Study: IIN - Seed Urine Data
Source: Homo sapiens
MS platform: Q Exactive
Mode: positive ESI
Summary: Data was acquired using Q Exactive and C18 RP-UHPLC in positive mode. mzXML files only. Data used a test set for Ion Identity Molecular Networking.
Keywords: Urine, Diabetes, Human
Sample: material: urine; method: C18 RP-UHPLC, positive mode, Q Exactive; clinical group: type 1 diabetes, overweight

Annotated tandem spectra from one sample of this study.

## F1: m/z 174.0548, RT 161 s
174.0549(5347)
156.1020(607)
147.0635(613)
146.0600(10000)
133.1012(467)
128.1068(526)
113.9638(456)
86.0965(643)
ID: Ion C10H8NO2+, likely [M+H]+ of C10H7NO2; structure open. Estimated probability 0.98.
Ranked candidates for C10H7NO2 [M+H]+: 2-quinolinecarboxylic acid, O=C(O)c1ccc2ccccc2n1: 0.18; none of these: 0.82

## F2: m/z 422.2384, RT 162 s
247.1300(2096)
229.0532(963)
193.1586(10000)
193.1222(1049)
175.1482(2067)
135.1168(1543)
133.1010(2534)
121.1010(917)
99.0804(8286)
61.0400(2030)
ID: Fragments: 193.1586 C13H21O+, 99.0804 C6H11O+. Ion C19H36NO9+, likely [M+NH4]+ of C19H32O9; structure open. Estimated probability 0.90.

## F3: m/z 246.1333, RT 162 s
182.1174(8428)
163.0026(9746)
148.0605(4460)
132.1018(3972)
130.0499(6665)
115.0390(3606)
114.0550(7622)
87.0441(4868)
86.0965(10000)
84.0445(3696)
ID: Peaks explained: 182.1174 C10H16NO2+, 148.0605 C5H10NO4+, 130.0499 C5H8NO3+, 114.0550 C5H8NO2+, 87.0441 C4H7O2+, 86.0965 C5H12N+. Ion C11H20NO5+, likely [M+H]+ of C11H19NO5; structure open. Likely class: Carboxylic acids and derivatives. Estimated probability 0.98.
Ranked candidates for C11H19NO5 [M+H]+: 2-(4-carboxybutanoylamino)-3-methylpentanoic acid, CCC(C)C(NC(=O)CCCC(=O)O)C(=O)O: 0.16; none of these: 0.84

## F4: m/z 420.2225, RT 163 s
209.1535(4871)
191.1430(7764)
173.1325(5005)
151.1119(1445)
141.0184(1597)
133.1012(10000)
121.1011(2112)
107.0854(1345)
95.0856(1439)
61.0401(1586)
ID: Fragment formulas: 191.1430 C13H19O+, 133.1012 C10H13+. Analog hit: a known compound | CC(=O)CCC1=C(C)C(OC2OC(CO)C(O)C(O)C2O)C(O)CC1(C)C | [M+NH4]+ | delta +13.9793 | +O -H2. Ion C19H34NO9+, neutral C19H30O9. Treat the relationship as a lead only.

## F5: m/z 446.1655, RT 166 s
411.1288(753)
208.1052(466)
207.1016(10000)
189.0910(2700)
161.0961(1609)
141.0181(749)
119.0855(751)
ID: Fragments: 207.1016 C12H15O3+, 189.0910 C12H13O2+, 161.0961 C11H13O+. Ion C19H28NO11+, likely [M+NH4]+ of C19H24O11; structure open. Estimated probability 0.95.

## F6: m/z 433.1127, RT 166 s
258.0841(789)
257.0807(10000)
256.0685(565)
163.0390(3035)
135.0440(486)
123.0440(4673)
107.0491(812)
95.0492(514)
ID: Fragments: 257.0807 C15H13O4+, 163.0390 C9H7O3+, 135.0440 C8H7O2+, 123.0440 C7H7O2+, 107.0491 C7H7O+, 95.0492 C6H7O+. The ion is C21H21O10+. Likely class: Isoflavonoids. Estimated probability 1.00.

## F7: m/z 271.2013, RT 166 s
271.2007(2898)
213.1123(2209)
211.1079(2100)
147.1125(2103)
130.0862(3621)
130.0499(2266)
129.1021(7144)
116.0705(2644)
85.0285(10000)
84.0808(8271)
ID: Assigned ions: 130.0862 C6H12NO2+, 130.0499 C5H8NO3+, 129.1021 C6H13N2O+, 116.0705 C5H10NO2+, 85.0285 C4H5O2+, 84.0808 C5H10N+. Ion C14H27N2O3+, likely [M+H]+ of C14H26N2O3; structure open. Likely class: Carboxylic acids and derivatives. Estimated probability 0.93.

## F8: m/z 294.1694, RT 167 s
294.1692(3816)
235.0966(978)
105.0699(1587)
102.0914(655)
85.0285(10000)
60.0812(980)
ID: Fragment formulas: 235.0966 C13H15O4+, 105.0699 C8H9+, 85.0285 C4H5O2+, 60.0812 C3H10N+. The ion is C16H24NO4+. Likely class: Fatty Acyls. Estimated probability 1.00.
